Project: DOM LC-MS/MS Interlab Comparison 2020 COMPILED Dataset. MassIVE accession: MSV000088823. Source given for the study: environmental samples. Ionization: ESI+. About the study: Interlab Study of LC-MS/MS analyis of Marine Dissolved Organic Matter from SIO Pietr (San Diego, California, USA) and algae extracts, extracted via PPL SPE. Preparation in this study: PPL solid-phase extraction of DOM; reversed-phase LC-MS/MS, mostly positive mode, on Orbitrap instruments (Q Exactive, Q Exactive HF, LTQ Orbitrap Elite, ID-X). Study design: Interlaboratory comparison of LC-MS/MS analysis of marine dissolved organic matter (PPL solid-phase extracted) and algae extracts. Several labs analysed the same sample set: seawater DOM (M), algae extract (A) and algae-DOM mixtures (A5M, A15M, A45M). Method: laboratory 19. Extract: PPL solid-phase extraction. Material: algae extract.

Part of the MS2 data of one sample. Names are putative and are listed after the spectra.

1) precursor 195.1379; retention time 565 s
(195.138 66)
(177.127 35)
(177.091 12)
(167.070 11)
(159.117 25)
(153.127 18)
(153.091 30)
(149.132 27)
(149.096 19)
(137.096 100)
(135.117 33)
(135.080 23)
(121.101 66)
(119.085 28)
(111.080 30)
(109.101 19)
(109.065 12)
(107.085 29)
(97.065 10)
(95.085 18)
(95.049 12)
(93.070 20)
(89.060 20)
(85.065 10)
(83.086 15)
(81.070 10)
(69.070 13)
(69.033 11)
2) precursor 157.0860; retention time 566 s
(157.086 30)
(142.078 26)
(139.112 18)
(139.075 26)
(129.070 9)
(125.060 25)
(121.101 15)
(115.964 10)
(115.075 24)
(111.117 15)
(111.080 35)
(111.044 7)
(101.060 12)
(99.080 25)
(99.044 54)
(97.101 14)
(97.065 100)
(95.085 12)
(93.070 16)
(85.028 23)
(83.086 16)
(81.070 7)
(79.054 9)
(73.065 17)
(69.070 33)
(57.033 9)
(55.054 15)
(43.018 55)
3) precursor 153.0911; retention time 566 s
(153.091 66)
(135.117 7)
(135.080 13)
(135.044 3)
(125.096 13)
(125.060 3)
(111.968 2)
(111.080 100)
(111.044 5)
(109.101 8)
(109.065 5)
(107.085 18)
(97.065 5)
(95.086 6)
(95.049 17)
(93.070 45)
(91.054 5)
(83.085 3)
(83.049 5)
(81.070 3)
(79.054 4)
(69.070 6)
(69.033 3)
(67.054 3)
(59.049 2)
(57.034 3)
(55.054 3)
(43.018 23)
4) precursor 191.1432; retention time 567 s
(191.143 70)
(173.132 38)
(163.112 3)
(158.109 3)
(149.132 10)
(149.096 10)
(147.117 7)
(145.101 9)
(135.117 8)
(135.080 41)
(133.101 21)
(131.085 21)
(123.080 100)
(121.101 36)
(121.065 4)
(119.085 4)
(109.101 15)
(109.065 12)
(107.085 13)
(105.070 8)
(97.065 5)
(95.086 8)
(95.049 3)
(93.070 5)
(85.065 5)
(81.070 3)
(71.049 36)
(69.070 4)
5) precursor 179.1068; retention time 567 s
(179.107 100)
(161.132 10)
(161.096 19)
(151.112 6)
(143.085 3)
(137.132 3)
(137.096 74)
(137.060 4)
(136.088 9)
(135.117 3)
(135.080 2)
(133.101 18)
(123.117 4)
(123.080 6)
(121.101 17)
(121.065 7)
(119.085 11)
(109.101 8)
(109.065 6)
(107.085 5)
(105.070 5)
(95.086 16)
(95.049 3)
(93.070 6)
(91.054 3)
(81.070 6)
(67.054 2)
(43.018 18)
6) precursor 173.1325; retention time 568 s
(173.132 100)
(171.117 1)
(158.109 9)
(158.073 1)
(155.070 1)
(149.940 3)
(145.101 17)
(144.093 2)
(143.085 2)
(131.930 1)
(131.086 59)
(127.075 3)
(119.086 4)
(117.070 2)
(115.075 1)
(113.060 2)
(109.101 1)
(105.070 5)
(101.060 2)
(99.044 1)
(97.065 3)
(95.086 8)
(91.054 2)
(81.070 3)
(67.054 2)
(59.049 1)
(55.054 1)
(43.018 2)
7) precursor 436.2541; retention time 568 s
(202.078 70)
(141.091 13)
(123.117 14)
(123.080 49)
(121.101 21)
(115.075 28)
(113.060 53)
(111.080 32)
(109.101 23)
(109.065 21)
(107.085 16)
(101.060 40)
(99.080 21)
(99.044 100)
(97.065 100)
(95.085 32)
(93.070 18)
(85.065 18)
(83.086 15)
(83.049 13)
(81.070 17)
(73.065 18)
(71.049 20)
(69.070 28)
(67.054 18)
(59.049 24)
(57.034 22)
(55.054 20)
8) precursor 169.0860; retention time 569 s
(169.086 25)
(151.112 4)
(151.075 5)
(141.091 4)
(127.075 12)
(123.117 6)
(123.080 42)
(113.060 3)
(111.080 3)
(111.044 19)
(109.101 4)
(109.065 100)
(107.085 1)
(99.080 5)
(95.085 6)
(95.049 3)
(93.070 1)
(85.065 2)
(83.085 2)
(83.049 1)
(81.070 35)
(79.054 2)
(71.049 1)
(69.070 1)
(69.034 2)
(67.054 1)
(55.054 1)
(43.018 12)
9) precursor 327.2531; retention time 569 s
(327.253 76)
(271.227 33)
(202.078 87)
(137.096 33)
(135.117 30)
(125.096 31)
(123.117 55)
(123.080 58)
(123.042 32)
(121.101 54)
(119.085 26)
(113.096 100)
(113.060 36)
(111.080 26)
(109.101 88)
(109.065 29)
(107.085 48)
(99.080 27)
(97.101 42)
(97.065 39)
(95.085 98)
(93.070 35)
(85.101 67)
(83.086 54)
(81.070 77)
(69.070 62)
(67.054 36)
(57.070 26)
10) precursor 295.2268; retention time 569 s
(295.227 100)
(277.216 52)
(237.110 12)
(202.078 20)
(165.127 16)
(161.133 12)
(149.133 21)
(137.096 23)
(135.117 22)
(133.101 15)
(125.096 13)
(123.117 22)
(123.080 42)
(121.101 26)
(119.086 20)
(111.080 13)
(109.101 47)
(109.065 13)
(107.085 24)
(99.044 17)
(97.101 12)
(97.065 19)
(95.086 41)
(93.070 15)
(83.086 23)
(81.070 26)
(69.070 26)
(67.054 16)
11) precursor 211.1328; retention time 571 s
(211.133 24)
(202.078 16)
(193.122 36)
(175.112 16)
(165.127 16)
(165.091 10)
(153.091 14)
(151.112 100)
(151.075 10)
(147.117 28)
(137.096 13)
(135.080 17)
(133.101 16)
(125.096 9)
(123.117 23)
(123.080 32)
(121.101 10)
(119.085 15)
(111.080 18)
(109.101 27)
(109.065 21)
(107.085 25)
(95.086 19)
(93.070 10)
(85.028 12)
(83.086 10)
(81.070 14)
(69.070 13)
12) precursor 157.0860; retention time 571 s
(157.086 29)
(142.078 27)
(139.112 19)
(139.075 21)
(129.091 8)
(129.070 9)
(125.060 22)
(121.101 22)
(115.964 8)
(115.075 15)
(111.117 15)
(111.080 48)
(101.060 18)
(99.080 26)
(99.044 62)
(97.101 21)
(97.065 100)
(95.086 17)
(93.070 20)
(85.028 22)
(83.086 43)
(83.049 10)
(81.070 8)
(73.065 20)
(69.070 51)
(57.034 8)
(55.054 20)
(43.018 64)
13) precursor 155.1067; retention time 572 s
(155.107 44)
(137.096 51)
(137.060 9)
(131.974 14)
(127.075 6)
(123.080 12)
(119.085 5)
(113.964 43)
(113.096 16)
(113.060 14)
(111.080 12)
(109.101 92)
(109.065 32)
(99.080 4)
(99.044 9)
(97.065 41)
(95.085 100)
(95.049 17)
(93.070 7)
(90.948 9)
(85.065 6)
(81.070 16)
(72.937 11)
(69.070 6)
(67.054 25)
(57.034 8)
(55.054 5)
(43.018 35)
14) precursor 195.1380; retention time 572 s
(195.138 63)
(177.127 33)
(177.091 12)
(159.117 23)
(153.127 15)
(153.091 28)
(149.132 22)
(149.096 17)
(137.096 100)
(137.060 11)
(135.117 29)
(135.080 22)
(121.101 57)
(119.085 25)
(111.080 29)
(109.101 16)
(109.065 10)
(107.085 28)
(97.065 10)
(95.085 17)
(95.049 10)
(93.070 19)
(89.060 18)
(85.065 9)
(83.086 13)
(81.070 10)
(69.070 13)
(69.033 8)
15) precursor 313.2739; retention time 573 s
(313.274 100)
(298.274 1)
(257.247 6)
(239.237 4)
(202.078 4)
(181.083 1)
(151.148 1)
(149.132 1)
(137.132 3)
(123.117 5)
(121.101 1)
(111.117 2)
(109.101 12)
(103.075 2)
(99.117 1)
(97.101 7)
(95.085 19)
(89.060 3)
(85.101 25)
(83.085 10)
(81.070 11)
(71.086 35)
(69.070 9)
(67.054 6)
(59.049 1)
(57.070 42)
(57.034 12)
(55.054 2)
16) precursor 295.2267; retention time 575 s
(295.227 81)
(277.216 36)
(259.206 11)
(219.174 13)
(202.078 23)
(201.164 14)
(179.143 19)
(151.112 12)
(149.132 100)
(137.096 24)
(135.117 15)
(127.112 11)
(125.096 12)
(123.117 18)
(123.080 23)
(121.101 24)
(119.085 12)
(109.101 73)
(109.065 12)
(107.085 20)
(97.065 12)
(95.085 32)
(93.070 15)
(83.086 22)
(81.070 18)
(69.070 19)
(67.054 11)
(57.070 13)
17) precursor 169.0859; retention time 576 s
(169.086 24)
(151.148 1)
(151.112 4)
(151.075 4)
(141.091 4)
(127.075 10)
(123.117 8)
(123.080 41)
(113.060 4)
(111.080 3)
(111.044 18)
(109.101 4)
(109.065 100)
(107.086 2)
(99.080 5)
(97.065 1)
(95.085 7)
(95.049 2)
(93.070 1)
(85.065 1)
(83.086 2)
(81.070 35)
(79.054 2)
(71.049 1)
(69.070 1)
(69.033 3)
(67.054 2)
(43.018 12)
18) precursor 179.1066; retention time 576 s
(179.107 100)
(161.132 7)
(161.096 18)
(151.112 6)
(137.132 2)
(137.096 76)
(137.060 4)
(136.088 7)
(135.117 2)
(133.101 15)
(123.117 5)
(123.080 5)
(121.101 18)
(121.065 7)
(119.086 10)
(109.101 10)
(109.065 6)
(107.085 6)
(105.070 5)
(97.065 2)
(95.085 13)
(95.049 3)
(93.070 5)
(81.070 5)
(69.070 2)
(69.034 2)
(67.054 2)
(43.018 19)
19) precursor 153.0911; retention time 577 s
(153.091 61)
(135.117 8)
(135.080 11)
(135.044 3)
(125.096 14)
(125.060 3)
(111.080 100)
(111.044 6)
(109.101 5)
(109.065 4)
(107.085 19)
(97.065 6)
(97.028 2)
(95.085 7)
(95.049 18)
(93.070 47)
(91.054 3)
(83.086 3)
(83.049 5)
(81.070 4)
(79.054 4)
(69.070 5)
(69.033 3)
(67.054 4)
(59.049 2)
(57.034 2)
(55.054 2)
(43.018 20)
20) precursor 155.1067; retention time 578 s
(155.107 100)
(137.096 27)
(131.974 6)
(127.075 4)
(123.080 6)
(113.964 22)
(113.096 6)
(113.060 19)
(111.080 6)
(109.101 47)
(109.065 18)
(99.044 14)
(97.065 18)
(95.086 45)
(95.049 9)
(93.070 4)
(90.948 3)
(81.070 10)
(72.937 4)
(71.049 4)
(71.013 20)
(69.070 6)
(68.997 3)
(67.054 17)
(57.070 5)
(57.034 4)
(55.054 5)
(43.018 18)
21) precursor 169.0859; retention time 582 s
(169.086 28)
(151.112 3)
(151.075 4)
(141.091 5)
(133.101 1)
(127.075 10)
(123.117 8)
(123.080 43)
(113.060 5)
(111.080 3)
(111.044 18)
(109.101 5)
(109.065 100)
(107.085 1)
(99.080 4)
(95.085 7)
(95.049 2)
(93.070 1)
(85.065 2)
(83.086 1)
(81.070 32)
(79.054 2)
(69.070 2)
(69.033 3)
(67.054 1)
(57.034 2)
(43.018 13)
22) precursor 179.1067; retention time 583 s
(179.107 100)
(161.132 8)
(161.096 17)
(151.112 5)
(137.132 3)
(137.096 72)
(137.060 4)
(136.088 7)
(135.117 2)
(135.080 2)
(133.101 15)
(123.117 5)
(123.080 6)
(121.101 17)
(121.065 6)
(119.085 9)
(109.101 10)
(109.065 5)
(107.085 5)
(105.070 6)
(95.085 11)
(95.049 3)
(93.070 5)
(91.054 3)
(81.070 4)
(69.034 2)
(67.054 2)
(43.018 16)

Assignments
1 (195.1379): Ion formula C12H19O2+; adduct and structure open.
Fragment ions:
- 69.033 C4H5O+
- 69.070 C5H9+
- 81.070 C6H9+
- 83.086 C6H11+
- 85.065 C5H9O+
- 93.070 C7H9+
- 95.049 C6H7O+
- 95.085 C7H11+
- 97.065 C6H9O+ (loss of C6H10O)
- 107.085 C8H11+ (loss of C4H8O2)
- 109.065 C7H9O+ (loss of C5H10O)
- 109.101 C8H13+ (loss of C4H6O2)
- 111.080 C7H11O+ (loss of C5H8O)
- 119.085 C9H11+ (loss of C3H8O2)
- 135.080 C9H11O+ (loss of C3H8O)
- 135.117 C10H15+ (loss of C2H4O2)
- 149.096 C10H13O+ (loss of C2H6O)
- 149.132 C11H17+ (loss of CH2O2)
- 153.091 C9H13O2+ (loss of C3H6)
- 153.127 C10H17O+ (loss of C2H2O)
- 159.117 C12H15+ (loss of 2 H2O)
- 177.127 C12H17O+ (loss of H2O)
- 195.138 precursor
2 (157.0860): Ion formula C8H13O3+; adduct and structure open.
Fragment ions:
- 43.018 C2H3O+
- 55.054 C4H7+
- 57.033 C3H5O+
- 69.070 C5H9+ (loss of C3H4O3)
- 73.065 C4H9O+ (loss of C4H4O2)
- 79.054 C6H7+ (loss of C2H6O3)
- 81.070 C6H9+ (loss of C2H4O3)
- 83.086 C6H11+ (loss of C2H2O3)
- 85.028 C4H5O2+ (loss of C4H8O)
- 93.070 C7H9+ (loss of CH2O2 + H2O)
- 95.085 C7H11+ (loss of CH2O3)
- 97.065 C6H9O+ (loss of C2H4O2)
- 99.044 C5H7O2+ (loss of C3H6O)
- 99.080 C6H11O+ (loss of C2H2O2)
- 101.060 C5H9O2+ (loss of C3H4O)
- 111.044 C6H7O2+ (loss of C2H6O)
- 111.080 C7H11O+ (loss of CH2O2)
- 115.075 C6H11O2+ (loss of C2H2O)
- 125.060 C7H9O2+ (loss of CH4O)
- 139.075 C8H11O2+ (loss of H2O)
- 157.086 precursor
3 (153.0911): Ion formula C9H13O2+; adduct and structure open.
Fragment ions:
- 43.018 C2H3O+
- 69.070 C5H9+ (loss of C4H4O2)
- 83.049 C5H7O+ (loss of C4H6O)
- 91.054 C7H7+ (loss of C2H6O2)
- 93.070 C7H9+ (loss of C2H4O2)
- 95.049 C6H7O+ (loss of C3H6O)
- 95.086 C7H11+ (loss of C2H2O2)
- 97.065 C6H9O+ (loss of C3H4O)
- 107.085 C8H11+ (loss of CH2O2)
- 109.065 C7H9O+ (loss of C2H4O)
- 109.101 C8H13+ (loss of CO2)
- 111.044 C6H7O2+ (loss of C3H6)
- 111.080 C7H11O+ (loss of C2H2O)
- 135.080 C9H11O+ (loss of H2O)
- 153.091 precursor
4 (191.1432): Ion formula C13H19O+; adduct and structure open.
Fragment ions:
- 69.070 C5H9+
- 71.049 C4H7O+
- 85.065 C5H9O+
- 93.070 C7H9+ (loss of C6H10O)
- 95.086 C7H11+ (loss of C6H8O)
- 97.065 C6H9O+ (loss of C7H10)
- 105.070 C8H9+ (loss of C5H10O)
- 107.085 C8H11+ (loss of C5H8O)
- 109.065 C7H9O+ (loss of C6H10)
- 109.101 C8H13+ (loss of C5H6O)
- 119.085 C9H11+ (loss of C4H8O)
- 131.085 C10H11+ (loss of C3H8O)
- 133.101 C10H13+ (loss of C3H6O)
- 135.080 C9H11O+ (loss of C4H8)
- 135.117 C10H15+ (loss of C3H4O)
- 145.101 C11H13+ (loss of C2H6O)
- 147.117 C11H15+ (loss of C2H4O)
- 149.096 C10H13O+ (loss of C3H6)
- 149.132 C11H17+ (loss of C2H2O)
- 173.132 C13H17+ (loss of H2O)
- 191.143 precursor
Structure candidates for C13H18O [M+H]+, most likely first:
- 4-(2,6,6-trimethylcyclohex-2-en-1-ylidene)but-3-en-2-one, CC(=O)C=C=C1C(C)=CCCC1(C)C (13%)
- 4-(6,6-dimethyl-2-bicyclo[3.1.1]hept-2-enyl)but-3-en-2-one, CC(=O)C=CC1=CCC2CC1C2(C)C (4%)
- something else (83%)
5 (179.1068): Ion C11H15O2+, likely [M+H]+ of C11H14O2; structure open.
Fragment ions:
- 43.018 C2H3O+
- 81.070 C6H9+ (loss of C5H6O2)
- 91.054 C7H7+ (loss of C4H8O2)
- 93.070 C7H9+ (loss of C4H6O2)
- 95.049 C6H7O+ (loss of C5H8O)
- 95.086 C7H11+ (loss of C4H4O2)
- 105.070 C8H9+ (loss of C3H6O2)
- 107.085 C8H11+ (loss of C3H4O2)
- 109.065 C7H9O+ (loss of C4H6O)
- 109.101 C8H13+ (loss of C3H2O2)
- 119.085 C9H11+ (loss of C2H4O2)
- 121.065 C8H9O+ (loss of C3H6O)
- 133.101 C10H13+ (loss of CH2O2)
- 135.117 C10H15+ (loss of CO2)
- 136.088 C9H12O+•
- 137.060 C8H9O2+ (loss of C3H6)
- 151.112 C10H15O+ (loss of CO)
- 161.096 C11H13O+ (loss of H2O)
- 179.107 precursor
Structure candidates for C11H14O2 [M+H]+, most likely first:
- 3-acetyl-2,4,4-trimethylcyclohexa-2,5-dien-1-one, CC(=O)C1=C(C)C(=O)C=CC1(C)C (16%)
- 2,6-dimethyl-6-(2-oxopropyl)cyclohexa-2,4-dien-1-one, CC(=O)CC1(C)C=CC=C(C)C1=O (10%)
- 5-acetyl-4,6,6-trimethylcyclohexa-2,4-dien-1-one, CC(=O)C1=C(C)C=CC(=O)C1(C)C (7%)
- something else (67%)
6 (173.1325): Ion formula C13H17+; adduct and structure open.
Fragment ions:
- 81.070 C6H9+ (loss of C7H8)
- 95.086 C7H11+ (loss of C6H6)
- 105.070 C8H9+ (loss of C5H8)
- 119.086 C9H11+ (loss of C4H6)
- 131.086 C10H11+ (loss of C3H6)
- 145.101 C11H13+ (loss of C2H4)
- 158.109 C12H14+•
- 173.132 precursor
7 (436.2541): Ion C20H38NO9+, likely [M+NH4]+ of C20H34O9; structure open.
Fragment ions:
- 55.054 C4H7+
- 57.034 C3H5O+
- 59.049 C3H7O+
- 67.054 C5H7+
- 69.070 C5H9+
- 71.049 C4H7O+
- 73.065 C4H9O+
- 81.070 C6H9+
- 83.049 C5H7O+
- 83.086 C6H11+
- 85.065 C5H9O+
- 93.070 C7H9+
- 95.085 C7H11+
- 97.065 C6H9O+
- 99.044 C5H7O2+
- 99.080 C6H11O+
- 101.060 C5H9O2+
- 107.085 C8H11+
- 109.065 C7H9O+
- 109.101 C8H13+
- 111.080 C7H11O+
- 113.060 C6H9O2+
- 115.075 C6H11O2+
- 141.091 C8H13O2+
8 (169.0860): Ion formula C9H13O3+; adduct and structure open.
Fragment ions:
- 43.018 C2H3O+
- 81.070 C6H9+ (loss of C3H4O3)
- 95.085 C7H11+ (loss of C2H2O3)
- 99.080 C6H11O+ (loss of C3H2O2)
- 109.065 C7H9O+ (loss of C2H4O2)
- 111.044 C6H7O2+ (loss of C3H6O)
- 127.075 C7H11O2+ (loss of C2H2O)
- 141.091 C8H13O2+ (loss of CO)
- 151.075 C9H11O2+ (loss of H2O)
- 169.086 precursor
9 (327.2531): Ion C19H35O4+, likely [M+H]+ of C19H34O4; structure open.
Fragment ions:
- 57.070 C4H9+
- 67.054 C5H7+
- 69.070 C5H9+
- 81.070 C6H9+
- 83.086 C6H11+
- 85.101 C6H13+
- 93.070 C7H9+
- 95.085 C7H11+
- 97.065 C6H9O+
- 97.101 C7H13+
- 99.080 C6H11O+
- 107.085 C8H11+
- 109.065 C7H9O+
- 109.101 C8H13+
- 111.080 C7H11O+
- 113.060 C6H9O2+
- 113.096 C7H13O+
- 119.085 C9H11+
- 135.117 C10H15+
- 271.227 C16H31O3+ (loss of C3H4O)
- 327.253 precursor
10 (295.2268): Ion formula C18H31O3+; adduct and structure open.
Fragment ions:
- 67.054 C5H7+
- 69.070 C5H9+
- 81.070 C6H9+
- 83.086 C6H11+
- 93.070 C7H9+
- 95.086 C7H11+
- 97.065 C6H9O+
- 97.101 C7H13+
- 99.044 C5H7O2+
- 107.085 C8H11+
- 109.065 C7H9O+
- 109.101 C8H13+
- 111.080 C7H11O+
- 119.086 C9H11+
- 133.101 C10H13+
- 135.117 C10H15+
- 149.133 C11H17+
- 161.133 C12H17+
- 165.127 C11H17O+
- 277.216 C18H29O2+ (loss of H2O)
- 295.227 precursor
11 (211.1328): Ion C12H19O3+, likely [M+H]+ of C12H18O3; structure open.
Fragment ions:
- 69.070 C5H9+
- 81.070 C6H9+
- 83.086 C6H11+
- 85.028 C4H5O2+
- 93.070 C7H9+
- 95.086 C7H11+
- 107.085 C8H11+
- 109.065 C7H9O+
- 109.101 C8H13+
- 111.080 C7H11O+
- 119.085 C9H11+ (loss of C3H8O3)
- 133.101 C10H13+ (loss of C2H6O3)
- 135.080 C9H11O+ (loss of C3H8O2)
- 147.117 C11H15+ (loss of CH2O2 + H2O)
- 151.075 C9H11O2+ (loss of C3H8O)
- 151.112 C10H15O+ (loss of C2H4O2)
- 153.091 C9H13O2+ (loss of C3H6O)
- 165.091 C10H13O2+ (loss of C2H6O)
- 165.127 C11H17O+ (loss of CH2O2)
- 175.112 C12H15O+ (loss of 2 H2O)
- 193.122 C12H17O2+ (loss of H2O)
- 211.133 precursor
12 (157.0860): Ion formula C8H13O3+; adduct and structure open.
Fragment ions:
- 43.018 C2H3O+
- 55.054 C4H7+
- 57.034 C3H5O+
- 69.070 C5H9+ (loss of C3H4O3)
- 73.065 C4H9O+ (loss of C4H4O2)
- 81.070 C6H9+ (loss of C2H4O3)
- 83.049 C5H7O+ (loss of C3H6O2)
- 83.086 C6H11+ (loss of C2H2O3)
- 85.028 C4H5O2+ (loss of C4H8O)
- 93.070 C7H9+ (loss of CH2O2 + H2O)
- 95.086 C7H11+ (loss of CH2O3)
- 97.065 C6H9O+ (loss of C2H4O2)
- 99.044 C5H7O2+ (loss of C3H6O)
- 99.080 C6H11O+ (loss of C2H2O2)
- 101.060 C5H9O2+ (loss of C3H4O)
- 111.080 C7H11O+ (loss of CH2O2)
- 115.075 C6H11O2+ (loss of C2H2O)
- 125.060 C7H9O2+ (loss of CH4O)
- 129.091 C7H13O2+ (loss of CO)
- 139.075 C8H11O2+ (loss of H2O)
- 157.086 precursor
13 (155.1067): Ion C9H15O2+, likely [M+H]+ of C9H14O2; structure open.
Fragment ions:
- 43.018 C2H3O+
- 55.054 C4H7+
- 57.034 C3H5O+ (loss of C6H10O)
- 67.054 C5H7+ (loss of C4H8O2)
- 69.070 C5H9+ (loss of C4H6O2)
- 81.070 C6H9+ (loss of C3H6O2)
- 85.065 C5H9O+ (loss of C4H6O)
- 93.070 C7H9+ (loss of C2H6O2)
- 95.049 C6H7O+ (loss of C3H8O)
- 95.085 C7H11+ (loss of C2H4O2)
- 97.065 C6H9O+ (loss of C3H6O)
- 99.044 C5H7O2+ (loss of C4H8)
- 109.065 C7H9O+ (loss of C2H6O)
- 109.101 C8H13+ (loss of CH2O2)
- 111.080 C7H11O+ (loss of C2H4O)
- 113.060 C6H9O2+ (loss of C3H6)
- 113.096 C7H13O+ (loss of C2H2O)
- 119.085 C9H11+ (loss of 2 H2O)
- 127.075 C7H11O2+ (loss of C2H4)
- 155.107 precursor
14 (195.1380): Ion formula C12H19O2+; adduct and structure open.
Fragment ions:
- 69.033 C4H5O+
- 69.070 C5H9+
- 81.070 C6H9+
- 83.086 C6H11+
- 85.065 C5H9O+
- 93.070 C7H9+
- 95.049 C6H7O+
- 95.085 C7H11+
- 97.065 C6H9O+ (loss of C6H10O)
- 107.085 C8H11+ (loss of C4H8O2)
- 109.065 C7H9O+ (loss of C5H10O)
- 109.101 C8H13+ (loss of C4H6O2)
- 111.080 C7H11O+ (loss of C5H8O)
- 119.085 C9H11+ (loss of C3H8O2)
- 135.080 C9H11O+ (loss of C3H8O)
- 135.117 C10H15+ (loss of C2H4O2)
- 137.060 C8H9O2+ (loss of C4H10)
- 149.096 C10H13O+ (loss of C2H6O)
- 149.132 C11H17+ (loss of CH2O2)
- 153.091 C9H13O2+ (loss of C3H6)
- 153.127 C10H17O+ (loss of C2H2O)
- 159.117 C12H15+ (loss of 2 H2O)
- 177.127 C12H17O+ (loss of H2O)
- 195.138 precursor
15 (313.2739): Ion formula C19H37O3+; adduct and structure open.
Fragment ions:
- 55.054 C4H7+
- 57.034 C3H5O+
- 57.070 C4H9+
- 67.054 C5H7+
- 69.070 C5H9+
- 71.086 C5H11+
- 81.070 C6H9+
- 83.085 C6H11+
- 85.101 C6H13+
- 95.085 C7H11+
- 97.101 C7H13+
- 103.075 C5H11O2+
- 109.101 C8H13+
- 137.132 C10H17+
- 239.237 C16H31O+ (loss of C3H6O2)
- 257.247 C16H33O2+ (loss of C3H4O)
- 313.274 precursor
16 (295.2267): Ion formula C18H31O3+; adduct and structure open.
Fragment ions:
- 57.070 C4H9+
- 67.054 C5H7+
- 69.070 C5H9+
- 81.070 C6H9+
- 83.086 C6H11+
- 93.070 C7H9+
- 95.085 C7H11+
- 97.065 C6H9O+
- 107.085 C8H11+
- 109.065 C7H9O+
- 109.101 C8H13+
- 119.085 C9H11+
- 127.112 C8H15O+
- 135.117 C10H15+
- 149.132 C11H17+
- 151.112 C10H15O+
- 179.143 C12H19O+
- 201.164 C15H21+ (loss of C3H10O3)
- 219.174 C15H23O+ (loss of C3H8O2)
- 259.206 C18H27O+ (loss of 2 H2O)
- 277.216 C18H29O2+ (loss of H2O)
- 295.227 precursor
17 (169.0859): Ion C9H13O3+, likely [M+H]+ of C9H12O3; structure open.
Fragment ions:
- 43.018 C2H3O+
- 81.070 C6H9+ (loss of C3H4O3)
- 95.085 C7H11+ (loss of C2H2O3)
- 99.080 C6H11O+ (loss of C3H2O2)
- 109.065 C7H9O+ (loss of C2H4O2)
- 111.044 C6H7O2+ (loss of C3H6O)
- 127.075 C7H11O2+ (loss of C2H2O)
- 141.091 C8H13O2+ (loss of CO)
- 151.075 C9H11O2+ (loss of H2O)
- 169.086 precursor
Structure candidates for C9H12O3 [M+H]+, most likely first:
- 3-methyl-2-(3-oxobutyl)-2H-furan-5-one, CC(=O)CCC1OC(=O)C=C1C (27%)
- 3,5-dimethyl-5-(2-oxopropyl)furan-2-one, CC(=O)CC1(C)C=C(C)C(=O)O1 (14%)
- CC(=O)CCC1=C(C)COC1=O (in silico) (5%)
- something else (54%)
18 (179.1066): Ion formula C11H15O2+; adduct and structure open.
Fragment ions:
- 43.018 C2H3O+
- 81.070 C6H9+ (loss of C5H6O2)
- 93.070 C7H9+ (loss of C4H6O2)
- 95.049 C6H7O+ (loss of C5H8O)
- 95.085 C7H11+ (loss of C4H4O2)
- 105.070 C8H9+ (loss of C3H6O2)
- 107.085 C8H11+ (loss of C3H4O2)
- 109.065 C7H9O+ (loss of C4H6O)
- 109.101 C8H13+ (loss of C3H2O2)
- 119.086 C9H11+ (loss of C2H4O2)
- 121.065 C8H9O+ (loss of C3H6O)
- 133.101 C10H13+ (loss of CH2O2)
- 137.060 C8H9O2+ (loss of C3H6)
- 151.112 C10H15O+ (loss of CO)
- 161.096 C11H13O+ (loss of H2O)
- 179.107 precursor
19 (153.0911): Ion formula C9H13O2+; adduct and structure open.
Fragment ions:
- 43.018 C2H3O+
- 67.054 C5H7+ (loss of C4H6O2)
- 69.070 C5H9+ (loss of C4H4O2)
- 83.049 C5H7O+ (loss of C4H6O)
- 93.070 C7H9+ (loss of C2H4O2)
- 95.049 C6H7O+ (loss of C3H6O)
- 95.085 C7H11+ (loss of C2H2O2)
- 97.065 C6H9O+ (loss of C3H4O)
- 107.085 C8H11+ (loss of CH2O2)
- 109.065 C7H9O+ (loss of C2H4O)
- 109.101 C8H13+ (loss of CO2)
- 111.044 C6H7O2+ (loss of C3H6)
- 111.080 C7H11O+ (loss of C2H2O)
- 135.080 C9H11O+ (loss of H2O)
- 153.091 precursor
20 (155.1067): Ion formula C9H15O2+; adduct and structure open.
Fragment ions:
- 43.018 C2H3O+
- 55.054 C4H7+
- 57.034 C3H5O+ (loss of C6H10O)
- 57.070 C4H9+ (loss of C5H6O2)
- 67.054 C5H7+ (loss of C4H8O2)
- 68.997 C3HO2+ (loss of C6H14)
- 69.070 C5H9+ (loss of C4H6O2)
- 71.013 C3H3O2+ (loss of C6H12)
- 71.049 C4H7O+ (loss of C5H8O)
- 81.070 C6H9+ (loss of C3H6O2)
- 93.070 C7H9+ (loss of C2H6O2)
- 95.049 C6H7O+ (loss of C3H8O)
- 95.086 C7H11+ (loss of C2H4O2)
- 97.065 C6H9O+ (loss of C3H6O)
- 99.044 C5H7O2+ (loss of C4H8)
- 109.065 C7H9O+ (loss of C2H6O)
- 109.101 C8H13+ (loss of CH2O2)
- 111.080 C7H11O+ (loss of C2H4O)
- 113.060 C6H9O2+ (loss of C3H6)
- 113.096 C7H13O+ (loss of C2H2O)
- 127.075 C7H11O2+ (loss of C2H4)
- 155.107 precursor
21 (169.0859): Ion formula C9H13O3+; adduct and structure open.
Fragment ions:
- 43.018 C2H3O+
- 81.070 C6H9+ (loss of C3H4O3)
- 95.085 C7H11+ (loss of C2H2O3)
- 99.080 C6H11O+ (loss of C3H2O2)
- 109.065 C7H9O+ (loss of C2H4O2)
- 111.044 C6H7O2+ (loss of C3H6O)
- 113.060 C6H9O2+ (loss of C3H4O)
- 127.075 C7H11O2+ (loss of C2H2O)
- 141.091 C8H13O2+ (loss of CO)
- 151.075 C9H11O2+ (loss of H2O)
- 169.086 precursor
22 (179.1067): Ion formula C11H15O2+; adduct and structure open.
Fragment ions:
- 43.018 C2H3O+
- 81.070 C6H9+ (loss of C5H6O2)
- 93.070 C7H9+ (loss of C4H6O2)
- 95.049 C6H7O+ (loss of C5H8O)
- 95.085 C7H11+ (loss of C4H4O2)
- 105.070 C8H9+ (loss of C3H6O2)
- 107.085 C8H11+ (loss of C3H4O2)
- 109.065 C7H9O+ (loss of C4H6O)
- 109.101 C8H13+ (loss of C3H2O2)
- 119.085 C9H11+ (loss of C2H4O2)
- 121.065 C8H9O+ (loss of C3H6O)
- 133.101 C10H13+ (loss of CH2O2)
- 137.060 C8H9O2+ (loss of C3H6)
- 151.112 C10H15O+ (loss of CO)
- 161.096 C11H13O+ (loss of H2O)
- 179.107 precursor
